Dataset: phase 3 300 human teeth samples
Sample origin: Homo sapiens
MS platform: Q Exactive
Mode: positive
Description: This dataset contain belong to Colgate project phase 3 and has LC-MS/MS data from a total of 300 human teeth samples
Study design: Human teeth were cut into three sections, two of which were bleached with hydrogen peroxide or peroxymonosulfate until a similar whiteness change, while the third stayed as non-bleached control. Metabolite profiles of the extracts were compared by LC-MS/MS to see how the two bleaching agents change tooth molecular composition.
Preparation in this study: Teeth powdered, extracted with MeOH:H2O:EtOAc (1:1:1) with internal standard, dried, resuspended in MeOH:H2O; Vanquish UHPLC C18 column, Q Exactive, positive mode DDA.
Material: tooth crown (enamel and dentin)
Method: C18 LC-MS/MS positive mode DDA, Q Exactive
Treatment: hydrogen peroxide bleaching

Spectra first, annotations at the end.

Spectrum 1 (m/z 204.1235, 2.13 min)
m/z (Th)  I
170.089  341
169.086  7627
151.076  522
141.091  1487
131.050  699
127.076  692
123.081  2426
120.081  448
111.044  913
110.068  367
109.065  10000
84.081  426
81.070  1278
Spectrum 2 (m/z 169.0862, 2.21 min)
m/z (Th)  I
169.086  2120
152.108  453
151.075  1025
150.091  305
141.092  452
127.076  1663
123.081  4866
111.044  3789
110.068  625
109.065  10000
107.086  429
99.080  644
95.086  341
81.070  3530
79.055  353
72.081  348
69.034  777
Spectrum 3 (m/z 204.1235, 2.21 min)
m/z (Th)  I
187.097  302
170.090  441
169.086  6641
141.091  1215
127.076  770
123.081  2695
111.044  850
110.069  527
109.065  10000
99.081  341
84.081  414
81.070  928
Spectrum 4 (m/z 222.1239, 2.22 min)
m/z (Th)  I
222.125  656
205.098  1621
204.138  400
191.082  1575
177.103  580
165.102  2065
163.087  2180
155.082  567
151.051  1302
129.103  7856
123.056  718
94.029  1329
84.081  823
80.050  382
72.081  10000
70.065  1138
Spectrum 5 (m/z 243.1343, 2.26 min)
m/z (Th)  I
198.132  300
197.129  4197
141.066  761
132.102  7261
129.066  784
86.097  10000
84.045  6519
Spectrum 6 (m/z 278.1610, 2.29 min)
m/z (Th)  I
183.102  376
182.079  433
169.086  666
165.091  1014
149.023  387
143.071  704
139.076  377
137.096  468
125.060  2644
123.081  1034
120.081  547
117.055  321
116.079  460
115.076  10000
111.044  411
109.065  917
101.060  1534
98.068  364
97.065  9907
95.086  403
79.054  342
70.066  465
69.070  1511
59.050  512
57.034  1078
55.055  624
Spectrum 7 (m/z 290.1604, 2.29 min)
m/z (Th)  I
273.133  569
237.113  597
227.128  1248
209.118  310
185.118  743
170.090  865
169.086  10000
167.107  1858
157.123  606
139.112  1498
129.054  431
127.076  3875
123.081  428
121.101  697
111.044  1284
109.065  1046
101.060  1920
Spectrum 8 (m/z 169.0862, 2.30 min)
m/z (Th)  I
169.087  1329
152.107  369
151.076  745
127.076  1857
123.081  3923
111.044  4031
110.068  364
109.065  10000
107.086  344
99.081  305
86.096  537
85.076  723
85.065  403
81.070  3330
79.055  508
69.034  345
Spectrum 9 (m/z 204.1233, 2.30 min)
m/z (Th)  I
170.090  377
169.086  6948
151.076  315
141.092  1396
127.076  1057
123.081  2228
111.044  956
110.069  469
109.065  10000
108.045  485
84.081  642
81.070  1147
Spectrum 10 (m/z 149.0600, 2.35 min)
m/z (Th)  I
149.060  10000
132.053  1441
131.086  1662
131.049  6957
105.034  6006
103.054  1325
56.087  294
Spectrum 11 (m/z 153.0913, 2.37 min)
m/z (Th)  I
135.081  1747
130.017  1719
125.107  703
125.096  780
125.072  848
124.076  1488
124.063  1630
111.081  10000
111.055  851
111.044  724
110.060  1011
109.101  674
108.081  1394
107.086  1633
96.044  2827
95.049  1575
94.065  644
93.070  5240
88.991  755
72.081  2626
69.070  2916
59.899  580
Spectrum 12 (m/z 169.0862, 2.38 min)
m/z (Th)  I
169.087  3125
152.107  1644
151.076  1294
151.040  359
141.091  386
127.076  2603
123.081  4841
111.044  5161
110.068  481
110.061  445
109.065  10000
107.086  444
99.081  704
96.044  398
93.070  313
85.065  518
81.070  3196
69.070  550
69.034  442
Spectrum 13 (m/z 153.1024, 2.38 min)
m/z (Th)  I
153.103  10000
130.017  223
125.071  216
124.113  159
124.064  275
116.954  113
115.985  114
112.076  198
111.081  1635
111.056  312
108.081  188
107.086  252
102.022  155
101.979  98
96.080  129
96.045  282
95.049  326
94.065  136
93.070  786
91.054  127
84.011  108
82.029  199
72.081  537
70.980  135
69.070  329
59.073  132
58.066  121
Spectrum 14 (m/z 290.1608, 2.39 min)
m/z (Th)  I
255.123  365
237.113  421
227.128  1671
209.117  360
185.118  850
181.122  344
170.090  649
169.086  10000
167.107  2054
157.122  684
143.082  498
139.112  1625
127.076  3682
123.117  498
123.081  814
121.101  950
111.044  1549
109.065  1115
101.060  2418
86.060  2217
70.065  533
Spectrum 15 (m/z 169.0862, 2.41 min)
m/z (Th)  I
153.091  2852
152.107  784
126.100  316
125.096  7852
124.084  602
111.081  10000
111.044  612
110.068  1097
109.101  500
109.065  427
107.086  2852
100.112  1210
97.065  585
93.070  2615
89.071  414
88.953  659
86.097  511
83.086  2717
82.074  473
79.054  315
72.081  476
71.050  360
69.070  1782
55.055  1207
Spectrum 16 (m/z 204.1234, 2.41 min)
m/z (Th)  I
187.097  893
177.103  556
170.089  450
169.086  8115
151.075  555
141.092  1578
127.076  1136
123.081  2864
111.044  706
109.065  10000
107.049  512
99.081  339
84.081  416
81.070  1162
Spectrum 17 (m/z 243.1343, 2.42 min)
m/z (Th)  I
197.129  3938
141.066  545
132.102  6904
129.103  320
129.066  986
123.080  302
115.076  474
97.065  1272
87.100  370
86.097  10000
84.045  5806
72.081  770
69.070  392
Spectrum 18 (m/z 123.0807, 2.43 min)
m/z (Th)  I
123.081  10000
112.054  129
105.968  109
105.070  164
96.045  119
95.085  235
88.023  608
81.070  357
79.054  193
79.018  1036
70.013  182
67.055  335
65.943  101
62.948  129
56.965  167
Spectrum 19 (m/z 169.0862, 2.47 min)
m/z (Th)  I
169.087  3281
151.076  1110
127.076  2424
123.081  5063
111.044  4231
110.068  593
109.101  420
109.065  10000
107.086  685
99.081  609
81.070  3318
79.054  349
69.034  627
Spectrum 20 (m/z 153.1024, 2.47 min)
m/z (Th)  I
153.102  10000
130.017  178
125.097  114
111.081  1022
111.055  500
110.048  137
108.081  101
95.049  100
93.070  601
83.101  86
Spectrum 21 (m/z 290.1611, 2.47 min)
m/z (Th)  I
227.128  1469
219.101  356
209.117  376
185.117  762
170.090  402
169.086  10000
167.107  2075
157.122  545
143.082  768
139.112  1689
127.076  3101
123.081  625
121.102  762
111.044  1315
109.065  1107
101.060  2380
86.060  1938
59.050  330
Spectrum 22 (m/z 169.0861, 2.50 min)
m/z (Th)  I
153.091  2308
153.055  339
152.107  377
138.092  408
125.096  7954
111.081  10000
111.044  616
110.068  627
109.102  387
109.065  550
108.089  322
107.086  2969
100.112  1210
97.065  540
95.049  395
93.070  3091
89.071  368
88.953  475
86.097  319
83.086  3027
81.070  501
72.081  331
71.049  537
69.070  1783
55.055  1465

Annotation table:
1 (204.1235): Composition C9H18NO4+; not identified further. (p = 1.00).
Assigned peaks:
  81.070: C6H9+
  109.065: C7H9O+ (C2H9NO3 lost)
  111.044: C6H7O2+ (C3H11NO2 lost)
  123.081: C8H11O+ (CH7NO3 lost)
  127.076: C7H11O2+ (C2H7NO2 lost)
  141.091: C8H13O2+ (CH5NO2 lost)
  151.076: C9H11O2+ (2 H2O + NH3 lost)
  169.086: C9H13O3+ (H2O + NH3 lost)
2 (169.0862): Composition C9H13O3+; not identified further.
Assigned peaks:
  69.034: C4H5O+
  81.070: C6H9+ (C3H4O3 lost)
  99.080: C6H11O+ (C3H2O2 lost)
  107.086: C8H11+ (CH2O3 lost)
  109.065: C7H9O+ (C2H4O2 lost)
  111.044: C6H7O2+ (C3H6O lost)
  123.081: C8H11O+ (CH2O2 lost)
  127.076: C7H11O2+ (C2H2O lost)
  141.092: C8H13O2+ (CO lost)
  151.075: C9H11O2+ (H2O lost)
  169.086: C9H13O3+ (precursor)
3 (204.1235): Likely formula C9H14O4 ([M+NH4]+, ion C9H18NO4+).
Assigned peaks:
  81.070: C6H9+
  109.065: C7H9O+ (C2H9NO3 lost)
  111.044: C6H7O2+ (C3H11NO2 lost)
  123.081: C8H11O+ (CH7NO3 lost)
  127.076: C7H11O2+ (C2H7NO2 lost)
  141.091: C8H13O2+ (CH5NO2 lost)
  169.086: C9H13O3+ (H2O + NH3 lost)
Chance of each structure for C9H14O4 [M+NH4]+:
  0.06 3-(2,2-dimethyl-5-oxooxolan-3-yl)propanoic acid, CC1(C)OC(=O)CC1CCC(=O)O
  0.04 3-hydroxy-5,5-dimethyl-3-(2-oxopropyl)oxolan-2-one, CC(=O)CC1(O)CC(C)(C)OC1=O
  0.90 other
4 (222.1239): Likely formula C11H15N3O2 ([M+H]+, ion C11H16N3O2+). (p = 0.79).
Assigned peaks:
  70.065: C4H8N+
  72.081: C4H10N+
  84.081: C5H10N+
  94.029: C5H4NO+
  123.056: C6H7N2O+ (C5H9NO lost)
  129.103: C6H13N2O+ (C5H3NO lost)
  151.051: C7H7N2O2+ (C4H9N lost)
  155.082: C7H11N2O2+ (C4H5N lost)
  163.087: C9H11N2O+ (C2H5NO lost)
  165.102: C9H13N2O+ (C2H3NO lost)
  177.103: C10H13N2O+ (CH3NO lost)
  191.082: C10H11N2O2+ (CH5N lost)
  205.098: C11H13N2O2+ (NH3 lost)
  222.125: C11H16N3O2+ (precursor)
5 (243.1343): Level 3: related to the [M+H]+ ion of Pyroglutamylvaline, CC(C)C(NC(=O)C1CCC(=O)N1)C(=O)O, with +CH2 (+14.0157 Da). Formula C11H18N2O4, [M+H]+. Reads as one more CH2 (methylated form or homolog). The link is tentative.
Assigned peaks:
  84.045: C4H6NO+
  86.097: C5H12N+
  129.066: C5H9N2O2+
  132.102: C6H14NO2+
  197.129: C10H17N2O2+ (CH2O2 lost)
6 (278.1610): Likely formula C12H20O6 ([M+NH4]+, ion C12H24NO6+). (p = 0.91).
Assigned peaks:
  55.055: C4H7+
  57.034: C3H5O+
  59.050: C3H7O+
  69.070: C5H9+
  95.086: C7H11+
  97.065: C6H9O+
  101.060: C5H9O2+
  109.065: C7H9O+
  111.044: C6H7O2+
  115.076: C6H11O2+
  123.081: C8H11O+
  125.060: C7H9O2+
  137.096: C9H13O+
  143.071: C7H11O3+
  165.091: C10H13O2+
  169.086: C9H13O3+
7 (290.1604): Composition C13H24NO6+; not identified further.
Assigned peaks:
  101.060: C5H9O2+
  109.065: C7H9O+
  111.044: C6H7O2+
  121.101: C9H13+
  123.081: C8H11O+
  127.076: C7H11O2+
  129.054: C6H9O3+
  139.112: C9H15O+
  157.123: C9H17O2+
  167.107: C10H15O2+
  169.086: C9H13O3+
  185.118: C10H17O3+
  227.128: C12H19O4+ (CH5NO2 lost)
  237.113: C13H17O4+ (2 H2O + NH3 lost)
8 (169.0862): Composition C9H13O3+; not identified further. (p = 1.00).
Assigned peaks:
  79.055: C6H7+ (C3H6O3 lost)
  81.070: C6H9+ (C3H4O3 lost)
  85.065: C5H9O+ (C4H4O2 lost)
  109.065: C7H9O+ (C2H4O2 lost)
  111.044: C6H7O2+ (C3H6O lost)
  123.081: C8H11O+ (CH2O2 lost)
  127.076: C7H11O2+ (C2H2O lost)
  151.076: C9H11O2+ (H2O lost)
  169.087: C9H13O3+ (precursor)
9 (204.1233): Composition C9H18NO4+; not identified further. Class: Lactones.
Assigned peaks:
  81.070: C6H9+
  109.065: C7H9O+ (C2H9NO3 lost)
  111.044: C6H7O2+ (C3H11NO2 lost)
  123.081: C8H11O+ (CH7NO3 lost)
  127.076: C7H11O2+ (C2H7NO2 lost)
  141.092: C8H13O2+ (CH5NO2 lost)
  169.086: C9H13O3+ (H2O + NH3 lost)
10 (149.0600): Likely formula C9H8O2 ([M+H]+, ion C9H9O2+). (p = 0.98).
Assigned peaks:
  103.054: C8H7+ (CH2O2 lost)
  105.034: C7H5O+ (C2H4O lost)
  131.049: C9H7O+ (H2O lost)
  149.060: C9H9O2+ (precursor)
11 (153.0913): Composition C9H13O2+; not identified further. (p = 0.99).
Assigned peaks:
  69.070: C5H9+ (C4H4O2 lost)
  93.070: C7H9+ (C2H4O2 lost)
  95.049: C6H7O+ (C3H6O lost)
  107.086: C8H11+ (CH2O2 lost)
  109.101: C8H13+ (CO2 lost)
  111.044: C6H7O2+ (C3H6 lost)
  111.081: C7H11O+ (C2H2O lost)
  125.096: C8H13O+ (CO lost)
  135.081: C9H11O+ (H2O lost)
12 (169.0862): Composition C9H13O3+; not identified further.
Assigned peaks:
  69.034: C4H5O+
  69.070: C5H9+
  81.070: C6H9+ (C3H4O3 lost)
  85.065: C5H9O+ (C4H4O2 lost)
  99.081: C6H11O+ (C3H2O2 lost)
  107.086: C8H11+ (CH2O3 lost)
  109.065: C7H9O+ (C2H4O2 lost)
  111.044: C6H7O2+ (C3H6O lost)
  123.081: C8H11O+ (CH2O2 lost)
  127.076: C7H11O2+ (C2H2O lost)
  151.076: C9H11O2+ (H2O lost)
  169.087: C9H13O3+ (precursor)
13 (153.1024): Composition C8H13N2O+; not identified further. (p = 1.00).
Assigned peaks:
  58.066: C3H8N+ (C5H5NO lost)
  69.070: C5H9+ (C3H4N2O lost)
  72.081: C4H10N+ (C4H3NO lost)
  82.029: C4H4NO+ (C4H9N lost)
  91.054: C7H7+ (CH6N2O lost)
  93.070: C7H9+ (CH4N2O lost)
  94.065: C6H8N+ (C2H5NO lost)
  95.049: C6H7O+ (C2H6N2 lost)
  96.045: C5H6NO+ (C3H7N lost)
  96.080: C6H10N+ (C2H3NO lost)
  108.081: C7H10N+ (CH3NO lost)
  111.056: C5H7N2O+ (C3H6 lost)
  111.081: C7H11O+ (CH2N2 lost)
  112.076: C6H10NO+ (C2H3N lost)
  124.064: C6H8N2O+•
  125.071: C6H9N2O+ (C2H4 lost)
  153.103: C8H13N2O+ (precursor)
14 (290.1608): Composition C13H24NO6+; not identified further.
Assigned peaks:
  101.060: C5H9O2+
  109.065: C7H9O+
  111.044: C6H7O2+
  121.101: C9H13+
  123.081: C8H11O+
  123.117: C9H15+
  127.076: C7H11O2+
  139.112: C9H15O+
  157.122: C9H17O2+
  167.107: C10H15O2+
  169.086: C9H13O3+
  185.118: C10H17O3+
  227.128: C12H19O4+ (CH5NO2 lost)
  237.113: C13H17O4+ (2 H2O + NH3 lost)
15 (169.0862): Composition C9H13O3+; not identified further.
Assigned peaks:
  55.055: C4H7+
  69.070: C5H9+
  83.086: C6H11+ (C3H2O3 lost)
  93.070: C7H9+ (C2H4O3 lost)
  97.065: C6H9O+ (C3H4O2 lost)
  107.086: C8H11+ (CH2O3 lost)
  109.065: C7H9O+ (C2H4O2 lost)
  111.044: C6H7O2+ (C3H6O lost)
  111.081: C7H11O+ (C2H2O2 lost)
  125.096: C8H13O+ (CO2 lost)
16 (204.1234): Composition C9H18NO4+; not identified further.
Assigned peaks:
  81.070: C6H9+
  107.049: C7H7O+ (C2H11NO3 lost)
  109.065: C7H9O+ (C2H9NO3 lost)
  111.044: C6H7O2+ (C3H11NO2 lost)
  123.081: C8H11O+ (CH7NO3 lost)
  127.076: C7H11O2+ (C2H7NO2 lost)
  141.092: C8H13O2+ (CH5NO2 lost)
  151.075: C9H11O2+ (2 H2O + NH3 lost)
  169.086: C9H13O3+ (H2O + NH3 lost)
  187.097: C9H15O4+ (NH3 lost)
17 (243.1343): Likely formula C11H18N2O4 ([M+H]+, ion C11H19N2O4+).
Assigned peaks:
  72.081: C4H10N+
  84.045: C4H6NO+
  86.097: C5H12N+
  97.065: C6H9O+
  115.076: C6H11O2+
  129.066: C5H9N2O2+
  132.102: C6H14NO2+
  141.066: C6H9N2O2+
  197.129: C10H17N2O2+ (CH2O2 lost)
Chance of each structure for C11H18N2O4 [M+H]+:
  0.13 Pyroglutamylleucine, CC(C)CC(NC(=O)C1CCC(=O)N1)C(=O)O
  0.03 CC(C)CC1NC(=O)C(CCC(=O)O)NC1=O
  0.84 other
18 (123.0807): Likely formula C8H10O ([M+H]+, ion C8H11O+). (p = 0.95).
Assigned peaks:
  67.055: C5H7+ (C3H4O lost)
  79.018: C5H3O+ (C3H8 lost)
  79.054: C6H7+ (C2H4O lost)
  81.070: C6H9+ (C2H2O lost)
  95.085: C7H11+ (CO lost)
  105.070: C8H9+ (H2O lost)
  123.081: C8H11O+ (precursor)
19 (169.0862): Composition C9H13O3+; not identified further.
Assigned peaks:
  69.034: C4H5O+
  81.070: C6H9+ (C3H4O3 lost)
  99.081: C6H11O+ (C3H2O2 lost)
  107.086: C8H11+ (CH2O3 lost)
  109.065: C7H9O+ (C2H4O2 lost)
  111.044: C6H7O2+ (C3H6O lost)
  123.081: C8H11O+ (CH2O2 lost)
  127.076: C7H11O2+ (C2H2O lost)
  151.076: C9H11O2+ (H2O lost)
  169.087: C9H13O3+ (precursor)
20 (153.1024): Composition C8H13N2O+; not identified further. (p = 1.00).
Assigned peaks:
  93.070: C7H9+ (CH4N2O lost)
  95.049: C6H7O+ (C2H6N2 lost)
  108.081: C7H10N+ (CH3NO lost)
  110.048: C5H6N2O+•
  111.055: C5H7N2O+ (C3H6 lost)
  111.081: C7H11O+ (CH2N2 lost)
  153.102: C8H13N2O+ (precursor)
21 (290.1611): Likely formula C13H20O6 ([M+NH4]+, ion C13H24NO6+).
Assigned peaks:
  101.060: C5H9O2+
  109.065: C7H9O+
  111.044: C6H7O2+
  121.102: C9H13+
  123.081: C8H11O+
  127.076: C7H11O2+
  139.112: C9H15O+
  157.122: C9H17O2+
  167.107: C10H15O2+
  169.086: C9H13O3+
  185.117: C10H17O3+
  227.128: C12H19O4+ (CH5NO2 lost)
Chance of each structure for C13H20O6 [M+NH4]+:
  0.05 6,8-dioxotridecanedioic acid, O=C(O)CCCCC(=O)CC(=O)CCCCC(=O)O
  0.03 CCC1CC(=O)OC(C)CC(=O)OC(C)CC(=O)O1
  0.03 CC(C)(CC(=O)CC(=O)CC(C)(C)C(=O)O)C(=O)O (in silico)
  0.89 other
22 (169.0861): Composition C9H13O3+; not identified further.
Assigned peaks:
  55.055: C4H7+
  69.070: C5H9+
  71.049: C4H7O+ (C5H6O2 lost)
  81.070: C6H9+ (C3H4O3 lost)
  83.086: C6H11+ (C3H2O3 lost)
  93.070: C7H9+ (C2H4O3 lost)
  97.065: C6H9O+ (C3H4O2 lost)
  107.086: C8H11+ (CH2O3 lost)
  109.065: C7H9O+ (C2H4O2 lost)
  111.044: C6H7O2+ (C3H6O lost)
  111.081: C7H11O+ (C2H2O2 lost)
  125.096: C8H13O+ (CO2 lost)
